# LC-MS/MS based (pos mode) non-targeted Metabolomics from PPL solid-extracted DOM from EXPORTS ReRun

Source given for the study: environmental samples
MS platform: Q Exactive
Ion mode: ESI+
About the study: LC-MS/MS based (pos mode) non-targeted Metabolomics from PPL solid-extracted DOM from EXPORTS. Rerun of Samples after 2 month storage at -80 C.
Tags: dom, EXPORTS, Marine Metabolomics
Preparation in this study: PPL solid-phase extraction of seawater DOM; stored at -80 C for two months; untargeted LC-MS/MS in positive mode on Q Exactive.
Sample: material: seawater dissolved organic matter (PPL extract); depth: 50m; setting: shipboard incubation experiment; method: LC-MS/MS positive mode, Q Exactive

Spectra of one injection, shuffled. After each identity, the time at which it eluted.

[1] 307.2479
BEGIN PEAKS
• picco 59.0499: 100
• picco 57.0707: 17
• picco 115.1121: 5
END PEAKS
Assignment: Ion C16H35O5+, likely [M+H]+ of C16H34O5; structure open. Elutes at 8.2 min.
Assigned peaks: 57.0707: C4H9+ | 59.0499: C3H7O+ | 115.1121: C7H15O+
Ranked candidates for C16H34O5 [M+H]+: 0.30 CCCCOCC(C)OCC(C)OCC(C)OCC(C)O | 0.24 3-[3-[3-(3-butoxypropoxy)propoxy]propoxy]propan-1-ol, CCCCOCCCOCCCOCCCOCCCO | 0.05 2-[2-[2-(2-butoxypropoxy)propoxy]propoxy]propan-1-ol, CCCCOC(C)COC(C)COC(C)COC(C)CO | 0.41 something else

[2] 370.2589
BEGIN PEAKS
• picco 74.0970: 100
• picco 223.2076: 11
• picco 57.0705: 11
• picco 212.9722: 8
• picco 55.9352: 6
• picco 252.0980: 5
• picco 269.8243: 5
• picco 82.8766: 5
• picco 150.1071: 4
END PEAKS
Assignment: The ion is C20H36NO5+. Elutes at 8.5 min.
Assigned peaks: 57.0705: C4H9+ | 74.0970: C4H12N+

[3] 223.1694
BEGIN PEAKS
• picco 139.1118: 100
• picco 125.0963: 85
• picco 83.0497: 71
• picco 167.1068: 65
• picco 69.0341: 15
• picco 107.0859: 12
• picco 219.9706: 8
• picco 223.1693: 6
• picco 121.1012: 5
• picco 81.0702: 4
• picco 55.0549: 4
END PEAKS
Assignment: Ion C14H23O2+, likely [M+H]+ of C14H22O2; structure open. Elutes at 9.4 min.
Assigned peaks: 55.0549: C4H7+ | 69.0341: C4H5O+ | 81.0702: C6H9+ | 83.0497: C5H7O+ | 107.0859: C8H11+ | 121.1012: C9H13+ | 125.0963: C8H13O+ (C6H10O lost) | 139.1118: C9H15O+ (C5H8O lost) | 167.1068: C10H15O2+ (C4H8 lost) | 223.1693: precursor
Ranked candidates for C14H22O2 [M+H]+: 0.17 2,11-dimethyldodeca-2,10-diene-4,9-dione, CC(C)=CC(=O)CCCCC(=O)C=C(C)C | 0.09 CC(C)=CC(=O)CC(C)CC(=O)C=C(C)C (in silico) | 0.03 3,5,5-trimethyl-4-(3-oxopentyl)cyclohex-2-en-1-one, CCC(=O)CCC1C(C)=CC(=O)CC1(C)C | 0.71 something else

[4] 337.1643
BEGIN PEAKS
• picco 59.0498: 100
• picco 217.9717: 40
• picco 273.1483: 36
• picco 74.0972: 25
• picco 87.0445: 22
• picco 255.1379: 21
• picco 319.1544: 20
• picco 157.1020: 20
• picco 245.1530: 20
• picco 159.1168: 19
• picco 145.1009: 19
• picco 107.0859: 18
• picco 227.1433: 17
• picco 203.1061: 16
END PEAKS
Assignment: Ion C18H25O6+, likely [M+H]+ of C18H24O6; structure open. Elutes at 6.0 min.
Assigned peaks: 59.0498: C3H7O+ | 87.0445: C4H7O2+ | 107.0859: C8H11+ | 145.1009: C11H13+ | 157.1020: C12H13+ | 159.1168: C12H15+ | 227.1433: C16H19O+ | 255.1379: C17H19O2+ (CH6O4 lost) | 319.1544: C18H23O5+ (H2O lost)

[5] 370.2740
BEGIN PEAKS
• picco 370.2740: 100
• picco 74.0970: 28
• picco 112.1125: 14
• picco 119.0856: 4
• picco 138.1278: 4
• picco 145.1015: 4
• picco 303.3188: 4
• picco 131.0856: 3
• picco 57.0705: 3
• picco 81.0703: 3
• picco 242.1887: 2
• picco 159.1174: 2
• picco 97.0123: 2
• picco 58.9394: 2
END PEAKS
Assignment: Best ion formula, uncertain: C24H36NO2+. Elutes at 6.8 min.
Assigned peaks: 57.0705: C4H9+ | 74.0970: C4H12N+ | 81.0703: C6H9+ | 112.1125: C7H14N+ | 119.0856: C9H11+ | 131.0856: C10H11+ | 138.1278: C9H16N+ | 145.1015: C11H13+ | 159.1174: C12H15+ | 370.2740: precursor

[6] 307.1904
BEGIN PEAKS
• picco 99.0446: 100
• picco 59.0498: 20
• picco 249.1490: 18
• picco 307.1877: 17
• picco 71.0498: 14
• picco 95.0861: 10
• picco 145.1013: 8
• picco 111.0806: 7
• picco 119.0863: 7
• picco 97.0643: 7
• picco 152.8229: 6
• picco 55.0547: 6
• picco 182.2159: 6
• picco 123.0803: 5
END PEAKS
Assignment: The ion is C18H27O4+. Elutes at 8.1 min.
Assigned peaks: 55.0547: C4H7+ | 59.0498: C3H7O+ | 71.0498: C4H7O+ | 95.0861: C7H11+ | 97.0643: C6H9O+ | 99.0446: C5H7O2+ | 111.0806: C7H11O+ | 119.0863: C9H11+ | 123.0803: C8H11O+ | 145.1013: C11H13+ | 249.1490: C15H21O3+ (C3H6O lost) | 307.1877: precursor

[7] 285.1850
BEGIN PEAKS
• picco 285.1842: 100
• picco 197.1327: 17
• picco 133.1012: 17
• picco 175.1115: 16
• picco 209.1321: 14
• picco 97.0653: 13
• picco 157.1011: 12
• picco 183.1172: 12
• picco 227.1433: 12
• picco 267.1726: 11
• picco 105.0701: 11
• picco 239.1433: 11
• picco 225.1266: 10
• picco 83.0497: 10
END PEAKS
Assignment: The ion is C19H25O2+. Elutes at 8.4 min.
Assigned peaks: 83.0497: C5H7O+ | 97.0653: C6H9O+ | 105.0701: C8H9+ | 133.1012: C10H13+ | 157.1011: C12H13+ | 175.1115: C12H15O+ | 183.1172: C14H15+ | 197.1327: C15H17+ (C4H8O2 lost) | 227.1433: C16H19O+ (C3H6O lost) | 239.1433: C17H19O+ (C2H6O lost) | 285.1842: precursor
Ranked candidates: 0.25 Androsta-4,6-diene-3,17-dione, CC12CCC3C(C=CC4=CC(=O)CCC43C)C1CCC2=O as [M+H]+ | 0.04 6beta-hydroxyandrost-4-ene-3,17-dione, CC12CCC3C(CC(O)C4=CC(=O)CCC43C)C1CCC2=O as [M+H-H2O]+ | 0.03 CC12CCC3C4(C)CCC(=O)C=C4CCC3(O)C1CCC2=O as [M+H-H2O]+ | 0.68 something else

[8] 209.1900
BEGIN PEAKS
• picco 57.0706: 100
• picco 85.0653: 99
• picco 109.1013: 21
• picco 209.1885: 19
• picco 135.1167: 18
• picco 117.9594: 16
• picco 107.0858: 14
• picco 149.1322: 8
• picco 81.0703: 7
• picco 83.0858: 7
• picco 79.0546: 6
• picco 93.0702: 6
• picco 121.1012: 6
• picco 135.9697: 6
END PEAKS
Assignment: The ion is C14H25O+. Elutes at 9.2 min.
Assigned peaks: 57.0706: C4H9+ | 79.0546: C6H7+ | 81.0703: C6H9+ | 83.0858: C6H11+ | 85.0653: C5H9O+ | 93.0702: C7H9+ | 107.0858: C8H11+ | 109.1013: C8H13+ | 121.1012: C9H13+ (C5H12O lost) | 135.1167: C10H15+ (C4H10O lost) | 149.1322: C11H17+ (C3H8O lost) | 209.1885: precursor

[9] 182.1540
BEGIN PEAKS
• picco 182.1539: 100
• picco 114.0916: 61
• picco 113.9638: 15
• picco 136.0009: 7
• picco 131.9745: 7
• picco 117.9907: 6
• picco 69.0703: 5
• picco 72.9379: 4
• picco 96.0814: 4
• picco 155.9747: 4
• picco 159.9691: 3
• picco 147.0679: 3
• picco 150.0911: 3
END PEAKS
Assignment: The ion is C11H20NO+. Elutes at 6.4 min.
Assigned peaks: 69.0703: C5H9+ | 96.0814: C6H10N+ (C5H10O lost) | 114.0916: C6H12NO+ (C5H8 lost) | 182.1539: precursor
Ranked candidates: 0.12 N-cyclopentylcyclopentanecarboxamide, O=C(NC1CCCC1)C1CCCC1 as [M+H]+ | 0.08 1-cyclopentylazepan-2-one, O=C1CCCCCN1C1CCCC1 as [M+H]+ | 0.03 6-(cyclopentylamino)hexanoic acid, O=C(O)CCCCCNC1CCCC1 as [M+H-H2O]+ | 0.77 something else

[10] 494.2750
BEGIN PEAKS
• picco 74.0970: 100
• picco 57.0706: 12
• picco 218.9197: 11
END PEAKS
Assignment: The ion is C26H40NO8+. Elutes at 6.3 min.
Assigned peaks: 57.0706: C4H9+ | 74.0970: C4H12N+
Ranked candidates for C26H39NO8 [M+H]+: 0.10 CCC(C)NC(Cc1ccc(OC(=O)C(C)C)c(OC(=O)C(C)C)c1)(OC(=O)C(C)(C)C)C(=O)O | 0.90 something else

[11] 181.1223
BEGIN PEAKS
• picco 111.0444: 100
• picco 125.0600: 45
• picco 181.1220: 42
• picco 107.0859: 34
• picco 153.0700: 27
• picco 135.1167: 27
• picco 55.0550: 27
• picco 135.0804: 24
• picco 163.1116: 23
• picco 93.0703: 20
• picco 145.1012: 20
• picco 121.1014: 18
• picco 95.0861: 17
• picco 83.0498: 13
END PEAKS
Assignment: Ion C11H17O2+, likely [M+H]+ of C11H16O2; structure open. Elutes at 7.3 min.
Assigned peaks: 55.0550: C4H7+ | 83.0498: C5H7O+ (C6H10O lost) | 93.0703: C7H9+ (C4H8O2 lost) | 95.0861: C7H11+ (C4H6O2 lost) | 107.0859: C8H11+ (C3H6O2 lost) | 111.0444: C6H7O2+ (C5H10 lost) | 121.1014: C9H13+ (C2H4O2 lost) | 125.0600: C7H9O2+ (C4H8 lost) | 135.0804: C9H11O+ (C2H6O lost) | 135.1167: C10H15+ (CH2O2 lost) | 145.1012: C11H13+ (2 H2O lost) | 163.1116: C11H15O+ (H2O lost) | 181.1220: precursor

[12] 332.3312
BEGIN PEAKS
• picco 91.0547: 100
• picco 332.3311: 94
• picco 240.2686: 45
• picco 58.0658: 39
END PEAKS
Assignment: The ion is C23H42N+. Elutes at 9.5 min.
Assigned peaks: 58.0658: C3H8N+ | 91.0547: C7H7+ | 240.2686: C16H34N+ (C7H8 lost) | 332.3311: precursor

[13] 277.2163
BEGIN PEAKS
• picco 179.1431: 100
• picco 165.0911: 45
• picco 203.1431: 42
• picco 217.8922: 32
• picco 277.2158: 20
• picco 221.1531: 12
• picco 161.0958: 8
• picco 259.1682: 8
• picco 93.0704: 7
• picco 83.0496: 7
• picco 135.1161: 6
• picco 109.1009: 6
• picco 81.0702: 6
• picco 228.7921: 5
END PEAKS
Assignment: The ion is C18H29O2+. Elutes at 8.4 min.
Assigned peaks: 81.0702: C6H9+ | 83.0496: C5H7O+ | 93.0704: C7H9+ | 109.1009: C8H13+ | 161.0958: C11H13O+ | 165.0911: C10H13O2+ | 179.1431: C12H19O+ (C6H10O lost) | 203.1431: C14H19O+ (C4H10O lost) | 277.2158: precursor

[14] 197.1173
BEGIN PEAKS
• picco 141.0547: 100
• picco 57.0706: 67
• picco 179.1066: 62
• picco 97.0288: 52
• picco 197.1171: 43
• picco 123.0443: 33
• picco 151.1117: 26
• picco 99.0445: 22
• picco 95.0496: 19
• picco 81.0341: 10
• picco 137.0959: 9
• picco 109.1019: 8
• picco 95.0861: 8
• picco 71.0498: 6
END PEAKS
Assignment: The ion is C11H17O3+. Elutes at 9.5 min.
Assigned peaks: 57.0706: C4H9+ | 71.0498: C4H7O+ | 81.0341: C5H5O+ | 95.0496: C6H7O+ | 95.0861: C7H11+ | 97.0288: C5H5O2+ | 99.0445: C5H7O2+ (C6H10O lost) | 109.1019: C8H13+ (C3H4O3 lost) | 123.0443: C7H7O2+ (C4H10O lost) | 137.0959: C9H13O+ (C2H4O2 lost) | 141.0547: C7H9O3+ (C4H8 lost) | 151.1117: C10H15O+ (CH2O2 lost) | 179.1066: C11H15O2+ (H2O lost) | 197.1171: precursor

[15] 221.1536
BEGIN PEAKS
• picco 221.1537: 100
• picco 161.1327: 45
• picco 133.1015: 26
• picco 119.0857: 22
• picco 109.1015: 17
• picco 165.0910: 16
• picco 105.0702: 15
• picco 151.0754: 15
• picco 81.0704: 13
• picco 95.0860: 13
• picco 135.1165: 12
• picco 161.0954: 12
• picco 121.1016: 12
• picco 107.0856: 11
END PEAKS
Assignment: The ion is C14H21O2+. Elutes at 9.1 min.
Assigned peaks: 81.0704: C6H9+ | 95.0860: C7H11+ | 105.0702: C8H9+ | 107.0856: C8H11+ | 109.1015: C8H13+ | 119.0857: C9H11+ | 121.1016: C9H13+ | 133.1015: C10H13+ (C4H8O2 lost) | 135.1165: C10H15+ (C4H6O2 lost) | 151.0754: C9H11O2+ (C5H10 lost) | 161.1327: C12H17+ (C2H4O2 lost) | 165.0910: C10H13O2+ (C4H8 lost) | 221.1537: precursor

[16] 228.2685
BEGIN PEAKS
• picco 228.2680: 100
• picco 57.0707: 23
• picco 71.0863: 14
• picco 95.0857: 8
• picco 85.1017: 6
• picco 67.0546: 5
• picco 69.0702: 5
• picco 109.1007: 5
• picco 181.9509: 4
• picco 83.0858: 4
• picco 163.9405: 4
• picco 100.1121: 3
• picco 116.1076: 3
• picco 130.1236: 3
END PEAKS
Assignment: The ion is C15H34N+. Elutes at 9.2 min.
Assigned peaks: 57.0707: C4H9+ | 69.0702: C5H9+ | 71.0863: C5H11+ | 83.0858: C6H11+ | 85.1017: C6H13+ | 100.1121: C6H14N+ | 228.2680: precursor

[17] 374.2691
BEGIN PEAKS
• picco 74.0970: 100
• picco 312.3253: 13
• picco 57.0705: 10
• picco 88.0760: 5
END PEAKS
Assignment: The ion is C23H36NO3+. Elutes at 9.3 min.
Assigned peaks: 57.0705: C4H9+ | 74.0970: C4H12N+ | 88.0760: C4H10NO+
Ranked candidates for C23H35NO3 [M+H]+: 0.04 CC(C)CNC(=O)C1CC2C3CCC4OC(=O)C=CC4(C)C3CCC2(C)C1 | 0.04 CC(C)CNC(=O)C1CCC2C3CCC4OC(=O)C=CC4(C)C3CCC12C | 0.04 CC(C)CNC(=O)CCCCCCCCCC=Cc1ccc2c(c1)OCO2 (in silico) | 0.88 something else

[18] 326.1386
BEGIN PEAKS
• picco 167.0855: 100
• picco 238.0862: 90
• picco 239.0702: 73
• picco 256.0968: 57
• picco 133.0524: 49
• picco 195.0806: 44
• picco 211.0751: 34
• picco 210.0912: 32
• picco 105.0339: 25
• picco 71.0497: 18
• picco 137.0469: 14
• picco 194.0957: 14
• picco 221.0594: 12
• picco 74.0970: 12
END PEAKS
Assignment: The ion is C19H20NO4+. Elutes at 7.0 min.
Assigned peaks: 71.0497: C4H7O+ | 74.0970: C4H12N+ | 105.0339: C7H5O+ | 133.0524: C8H7NO+• | 137.0469: C7H7NO2+• | 167.0855: C13H11+ | 195.0806: C14H11O+ | 210.0912: C14H12NO+ | 211.0751: C14H11O2+ | 221.0594: C15H9O2+ | 238.0862: C15H12NO2+ (C4H8O2 lost) | 239.0702: C15H11O3+ (C4H9NO lost) | 256.0968: C15H14NO3+ (C4H6O lost)

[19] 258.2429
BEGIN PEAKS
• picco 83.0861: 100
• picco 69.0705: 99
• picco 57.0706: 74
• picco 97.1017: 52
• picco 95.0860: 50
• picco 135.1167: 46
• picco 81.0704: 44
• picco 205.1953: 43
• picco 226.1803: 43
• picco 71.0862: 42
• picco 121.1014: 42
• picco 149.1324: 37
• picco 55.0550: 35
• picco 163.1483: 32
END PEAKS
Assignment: The ion is C15H32NO2+. Class: Fatty Acyls. Elutes at 8.5 min.
Assigned peaks: 55.0550: C4H7+ | 57.0706: C4H9+ | 69.0705: C5H9+ | 71.0862: C5H11+ | 81.0704: C6H9+ | 83.0861: C6H11+ | 95.0860: C7H11+ | 97.1017: C7H13+ | 121.1014: C9H13+ | 135.1167: C10H15+ | 163.1483: C12H19+ (C3H13NO2 lost) | 205.1953: C15H25+ (2 H2O + NH3 lost)

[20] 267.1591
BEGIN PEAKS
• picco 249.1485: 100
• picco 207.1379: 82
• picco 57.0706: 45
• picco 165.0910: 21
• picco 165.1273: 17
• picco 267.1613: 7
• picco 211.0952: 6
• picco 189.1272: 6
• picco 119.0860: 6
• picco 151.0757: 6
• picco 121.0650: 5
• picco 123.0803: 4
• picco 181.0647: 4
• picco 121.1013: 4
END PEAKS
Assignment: The ion is C15H23O4+. Elutes at 7.3 min.
Assigned peaks: 57.0706: C4H9+ | 119.0860: C9H11+ | 121.0650: C8H9O+ | 121.1013: C9H13+ | 123.0803: C8H11O+ | 151.0757: C9H11O2+ | 165.0910: C10H13O2+ | 165.1273: C11H17O+ | 189.1272: C13H17O+ (C2H6O3 lost) | 207.1379: C13H19O2+ (C2H4O2 lost) | 249.1485: C15H21O3+ (H2O lost) | 267.1613: precursor

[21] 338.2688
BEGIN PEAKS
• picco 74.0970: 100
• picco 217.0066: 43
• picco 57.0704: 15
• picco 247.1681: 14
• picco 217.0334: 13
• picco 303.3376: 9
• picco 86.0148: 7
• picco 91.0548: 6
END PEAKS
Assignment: The ion is C20H36NO3+. Elutes at 8.9 min.
Assigned peaks: 57.0704: C4H9+ | 74.0970: C4H12N+ | 91.0548: C7H7+

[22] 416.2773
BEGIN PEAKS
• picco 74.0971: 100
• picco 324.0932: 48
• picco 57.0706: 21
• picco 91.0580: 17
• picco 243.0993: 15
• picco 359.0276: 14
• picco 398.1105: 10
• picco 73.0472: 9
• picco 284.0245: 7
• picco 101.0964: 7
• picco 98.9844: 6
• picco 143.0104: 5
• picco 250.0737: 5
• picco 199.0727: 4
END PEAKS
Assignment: The ion is C18H43NO7P+. Class: Organic phosphoric acids and derivatives. Elutes at 7.4 min.
Assigned peaks: 57.0706: C4H9+ | 98.9844: H4O4P+ | 101.0964: C6H13O+ | 143.0104: C2H8O5P+ | 199.0727: C6H16O5P+ | 243.0993: C8H20O6P+

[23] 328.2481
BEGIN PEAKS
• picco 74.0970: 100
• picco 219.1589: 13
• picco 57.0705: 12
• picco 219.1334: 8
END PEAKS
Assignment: The ion is C18H34NO4+. Elutes at 7.7 min.
Assigned peaks: 57.0705: C4H9+ | 74.0970: C4H12N+ | 219.1589: C11H23O4+

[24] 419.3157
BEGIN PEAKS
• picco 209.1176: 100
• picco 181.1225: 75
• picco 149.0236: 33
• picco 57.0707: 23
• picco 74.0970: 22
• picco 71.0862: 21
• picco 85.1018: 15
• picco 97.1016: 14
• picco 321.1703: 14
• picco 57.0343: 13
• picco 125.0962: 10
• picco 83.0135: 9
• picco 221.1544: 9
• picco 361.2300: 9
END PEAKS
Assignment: The ion is C26H43O4+. Elutes at 9.7 min.
Assigned peaks: 57.0343: C3H5O+ | 57.0707: C4H9+ | 71.0862: C5H11+ | 83.0135: C4H3O2+ | 85.1018: C6H13+ | 97.1016: C7H13+ | 125.0962: C8H13O+ | 149.0236: C8H5O3+ | 181.1225: C11H17O2+ | 209.1176: C12H17O3+ | 221.1544: C14H21O2+

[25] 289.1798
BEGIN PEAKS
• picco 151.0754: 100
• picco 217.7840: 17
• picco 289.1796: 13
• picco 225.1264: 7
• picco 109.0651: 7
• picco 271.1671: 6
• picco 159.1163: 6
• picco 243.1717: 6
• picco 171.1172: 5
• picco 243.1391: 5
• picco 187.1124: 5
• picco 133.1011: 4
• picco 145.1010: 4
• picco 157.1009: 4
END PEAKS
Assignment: The ion is C18H25O3+. Elutes at 7.9 min.
Assigned peaks: 109.0651: C7H9O+ | 133.1011: C10H13+ | 145.1010: C11H13+ | 151.0754: C9H11O2+ | 157.1009: C12H13+ | 171.1172: C13H15+ | 187.1124: C13H15O+ | 243.1391: C16H19O2+ (C2H6O lost) | 289.1796: precursor

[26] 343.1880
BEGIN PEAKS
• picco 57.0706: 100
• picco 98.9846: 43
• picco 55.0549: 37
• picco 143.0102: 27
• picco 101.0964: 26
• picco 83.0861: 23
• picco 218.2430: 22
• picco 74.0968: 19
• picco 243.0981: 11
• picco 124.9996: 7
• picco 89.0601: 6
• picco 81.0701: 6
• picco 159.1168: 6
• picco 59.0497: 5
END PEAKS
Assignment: Ion C14H32O7P+, likely [M+H]+ of C14H31O7P; structure open. Class: Organic phosphoric acids and derivatives. Elutes at 7.4 min.
Assigned peaks: 55.0549: C4H7+ | 57.0706: C4H9+ | 59.0497: C3H7O+ | 81.0701: C6H9+ | 83.0861: C6H11+ | 89.0601: C4H9O2+ | 98.9846: H4O4P+ | 101.0964: C6H13O+ | 124.9996: C2H6O4P+ | 143.0102: C2H8O5P+ | 159.1168: C12H15+
Ranked candidates for C14H31O7P [M+H]+: 0.24 bis(2-butoxyethyl) 2-hydroxyethyl phosphate, CCCCOCCOP(=O)(OCCO)OCCOCCCC | 0.05 CCCCOCCOCCOP(=O)(O)OCCOCCCC (in silico) | 0.71 something else

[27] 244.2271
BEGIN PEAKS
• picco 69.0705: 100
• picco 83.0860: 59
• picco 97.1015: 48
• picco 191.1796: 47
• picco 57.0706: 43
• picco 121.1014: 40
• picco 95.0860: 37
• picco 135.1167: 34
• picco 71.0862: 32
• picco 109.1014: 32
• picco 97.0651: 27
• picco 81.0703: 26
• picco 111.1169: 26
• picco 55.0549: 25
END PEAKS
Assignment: The ion is C14H30NO2+. Elutes at 7.7 min.
Assigned peaks: 55.0549: C4H7+ | 57.0706: C4H9+ | 69.0705: C5H9+ | 71.0862: C5H11+ | 81.0703: C6H9+ | 83.0860: C6H11+ | 95.0860: C7H11+ | 97.0651: C6H9O+ | 97.1015: C7H13+ | 109.1014: C8H13+ | 111.1169: C8H15+ | 121.1014: C9H13+ | 191.1796: C14H23+ (2 H2O + NH3 lost)
